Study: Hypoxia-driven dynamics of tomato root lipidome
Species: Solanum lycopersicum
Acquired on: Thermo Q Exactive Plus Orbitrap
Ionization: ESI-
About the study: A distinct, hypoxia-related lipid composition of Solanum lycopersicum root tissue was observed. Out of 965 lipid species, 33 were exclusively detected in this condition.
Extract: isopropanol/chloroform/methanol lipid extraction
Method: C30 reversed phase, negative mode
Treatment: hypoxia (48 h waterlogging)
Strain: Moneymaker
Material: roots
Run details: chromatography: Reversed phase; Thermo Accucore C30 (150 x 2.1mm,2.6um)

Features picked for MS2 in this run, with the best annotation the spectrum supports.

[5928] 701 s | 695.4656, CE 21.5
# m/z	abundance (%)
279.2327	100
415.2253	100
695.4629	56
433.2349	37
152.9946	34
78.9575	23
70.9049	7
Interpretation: Level 3: PA 18:2_18:2 | C39H69O8P | [M-H]-.
Assigned peaks: 695.4629 C39H68O8P- (precursor); 433.2349 C21H38O7P-; 415.2253 C21H36O6P-; 279.2327 C18H31O2-

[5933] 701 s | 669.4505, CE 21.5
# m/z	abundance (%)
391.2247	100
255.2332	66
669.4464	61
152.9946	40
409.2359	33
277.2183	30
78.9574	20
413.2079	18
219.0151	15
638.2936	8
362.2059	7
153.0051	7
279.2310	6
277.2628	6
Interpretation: PA 16:0_18:3, C37H67O8P, [M-H]-; phosphatidic acid by its class-specific fragments. Double-bond positions are not determined.
Assigned peaks: 669.4464 C37H66O8P- (precursor); 409.2359 C19H38O7P-; 391.2247 C19H36O6P-; 255.2332 C16H31O2-

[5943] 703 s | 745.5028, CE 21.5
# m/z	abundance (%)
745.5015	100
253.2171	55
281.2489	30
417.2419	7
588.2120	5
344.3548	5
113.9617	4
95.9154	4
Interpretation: Likely formula C40H75O10P ([M-H]-, ion C40H74O10P-). Class: Glycerophospholipids. Confidence 0.94.
Assigned peaks: 745.5015 C40H74O10P- (precursor); 417.2419 C21H38O6P-; 281.2489 C18H33O2-; 253.2171 C16H29O2-

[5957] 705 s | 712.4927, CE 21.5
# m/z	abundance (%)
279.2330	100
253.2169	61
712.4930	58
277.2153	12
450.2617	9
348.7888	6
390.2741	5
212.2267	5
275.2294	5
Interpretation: Likely formula C39H72NO8P ([M-H]-, ion C39H71NO8P-). Class: Glycerophospholipids. Confidence 0.98.
Assigned peaks: 712.4930 C39H71NO8P- (precursor); 450.2617 C21H41NO7P-; 279.2330 C18H31O2-; 253.2169 C16H29O2-

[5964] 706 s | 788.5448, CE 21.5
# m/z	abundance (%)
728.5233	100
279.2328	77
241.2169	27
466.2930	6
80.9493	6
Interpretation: Head-group and chain ions give phosphatidylcholine: PC 15:0_18:2, C41H78NO8P, [M+HCOO]-. Double-bond positions are not determined.
Assigned peaks: 728.5233 C40H75NO8P- (loss of C2H4O2); 466.2930 C22H45NO7P-; 279.2328 C18H31O2-; 241.2169 C15H29O2-

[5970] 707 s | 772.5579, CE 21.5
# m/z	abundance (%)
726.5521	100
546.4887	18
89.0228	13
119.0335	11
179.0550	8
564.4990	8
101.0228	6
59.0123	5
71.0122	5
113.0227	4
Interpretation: Composition C42H78NO11-; not identified further. Class: Sphingolipids. Confidence 0.98.
Assigned peaks: 726.5521 C41H76NO9- (loss of CH2O2); 564.4990 C35H66NO4-; 546.4887 C35H64NO3-; 179.0550 C6H11O6-

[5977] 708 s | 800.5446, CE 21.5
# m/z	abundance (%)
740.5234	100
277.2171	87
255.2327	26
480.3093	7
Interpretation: Fragments are those of a phosphatidylcholine. Mass fits PC 16:0_18:3, C42H78NO8P, as [M+HCOO]-.
Assigned peaks: 740.5234 C41H75NO8P- (loss of C2H4O2); 480.3093 C23H47NO7P-; 277.2171 C18H29O2-; 255.2327 C16H31O2-

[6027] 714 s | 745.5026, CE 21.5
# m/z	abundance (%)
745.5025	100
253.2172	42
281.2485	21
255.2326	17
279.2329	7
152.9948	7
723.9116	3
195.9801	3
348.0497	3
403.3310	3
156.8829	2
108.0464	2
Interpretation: PG 34:2, C40H75O10P, [M-H]-; phosphatidylglycerol (or its isomer BMP) by its class-specific fragments. Sum composition; the individual chains are not resolved.
Assigned peaks: 745.5025 C40H74O10P- (precursor); 281.2485 C18H33O2-; 279.2329 C18H31O2-; 255.2326 C16H31O2-; 253.2172 C16H29O2-; 152.9948 C3H6O5P-

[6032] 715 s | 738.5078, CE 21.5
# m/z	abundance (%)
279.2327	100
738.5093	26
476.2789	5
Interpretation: [M-H]- of PE 36:4, C41H74NO8P. Confidence 0.95.
Assigned peaks: 738.5093 C41H73NO8P- (precursor); 476.2789 C23H43NO7P-; 279.2327 C18H31O2-

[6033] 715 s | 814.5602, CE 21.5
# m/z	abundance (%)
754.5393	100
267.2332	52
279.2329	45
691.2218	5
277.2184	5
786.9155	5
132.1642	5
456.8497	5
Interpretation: Fragments are those of a phosphatidylcholine. Mass fits PC 17:1_18:2, C43H80NO8P, as [M+HCOO]-. Chain lengths come from the fragments; sn-positions and double-bond positions are open.
Assigned peaks: 754.5393 C42H77NO8P- (loss of C2H4O2); 279.2329 C18H31O2-; 267.2332 C17H31O2-

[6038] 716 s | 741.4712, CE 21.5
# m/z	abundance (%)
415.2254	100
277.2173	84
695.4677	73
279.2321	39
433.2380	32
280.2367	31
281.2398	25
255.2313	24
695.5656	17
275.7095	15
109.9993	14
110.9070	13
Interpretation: Composition C40H70O10P-; not identified further. Class: Glycerophospholipids. Confidence 0.98.
Assigned peaks: 415.2254 C21H36O6P-; 279.2321 C18H31O2-; 277.2173 C18H29O2-

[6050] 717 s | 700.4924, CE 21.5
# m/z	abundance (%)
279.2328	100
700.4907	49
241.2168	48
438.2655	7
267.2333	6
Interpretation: Ion formula probably C38H71NO8P-.
Assigned peaks: 700.4907 C38H71NO8P- (precursor); 279.2328 C18H31O2-; 267.2333 C17H31O2-; 241.2168 C15H29O2-

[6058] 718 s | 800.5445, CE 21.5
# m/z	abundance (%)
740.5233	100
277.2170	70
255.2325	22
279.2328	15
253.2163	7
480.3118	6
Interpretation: Level 3: PC 16:0_18:3 | C42H78NO8P | [M+HCOO]-.
Assigned peaks: 740.5233 C41H75NO8P- (loss of C2H4O2); 279.2328 C18H31O2-; 277.2170 C18H29O2-; 255.2325 C16H31O2-; 253.2163 C16H29O2-

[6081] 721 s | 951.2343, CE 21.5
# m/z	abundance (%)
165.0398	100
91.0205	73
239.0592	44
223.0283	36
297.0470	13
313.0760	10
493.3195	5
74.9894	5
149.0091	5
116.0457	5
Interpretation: No confident match or formula.

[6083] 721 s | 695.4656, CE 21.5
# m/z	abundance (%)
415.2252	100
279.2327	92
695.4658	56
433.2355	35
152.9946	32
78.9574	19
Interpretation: Head-group and chain ions give phosphatidic acid: PA 18:2_18:2, C39H69O8P, [M-H]-. Double-bond positions are not determined.
Assigned peaks: 695.4658 C39H68O8P- (precursor); 433.2355 C21H38O7P-; 415.2252 C21H36O6P-; 279.2327 C18H31O2-

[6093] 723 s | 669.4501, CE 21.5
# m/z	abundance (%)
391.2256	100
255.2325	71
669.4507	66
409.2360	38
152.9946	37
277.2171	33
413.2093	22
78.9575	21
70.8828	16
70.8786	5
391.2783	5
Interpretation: phosphatidic acid; PA 16:0_18:3; C37H67O8P; [M-H]-. Chain lengths come from the fragments; sn-positions and double-bond positions are open.
Assigned peaks: 669.4507 C37H66O8P- (precursor); 413.2093 C21H34O6P-; 409.2360 C19H38O7P-; 391.2256 C19H36O6P-; 277.2171 C18H29O2-; 255.2325 C16H31O2-

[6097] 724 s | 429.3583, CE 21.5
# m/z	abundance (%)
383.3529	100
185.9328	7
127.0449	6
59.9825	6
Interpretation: Composition C25H49O5-; not identified further. Confidence 0.98.
Assigned peaks: 383.3529 C24H47O3- (loss of CH2O2)

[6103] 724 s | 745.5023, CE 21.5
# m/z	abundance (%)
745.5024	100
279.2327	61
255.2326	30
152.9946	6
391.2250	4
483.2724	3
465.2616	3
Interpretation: [M-H]- of PG 16:0_18:2, C40H75O10P (rule-based lipid annotation).
Assigned peaks: 745.5024 C40H74O10P- (precursor); 483.2724 C22H44O9P-; 465.2616 C22H42O8P-; 391.2250 C19H36O6P-; 279.2327 C18H31O2-; 255.2326 C16H31O2-

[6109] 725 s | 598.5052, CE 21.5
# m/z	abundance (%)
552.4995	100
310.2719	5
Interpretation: Composition C35H68NO6-; not identified further. Class: Sphingolipids. Confidence 0.98.
Assigned peaks: 552.4995 C34H66NO4- (loss of CH2O2)

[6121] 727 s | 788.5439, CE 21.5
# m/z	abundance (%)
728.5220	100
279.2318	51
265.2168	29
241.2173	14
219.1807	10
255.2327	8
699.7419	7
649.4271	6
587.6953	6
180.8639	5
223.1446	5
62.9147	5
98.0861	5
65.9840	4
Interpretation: Lipid: PC 33:2 (C41H78NO8P, [M+HCOO]-).
Assigned peaks: 728.5220 C40H75NO8P- (loss of C2H4O2); 279.2318 C18H31O2-; 265.2168 C17H29O2-; 255.2327 C16H31O2-; 241.2173 C15H29O2-
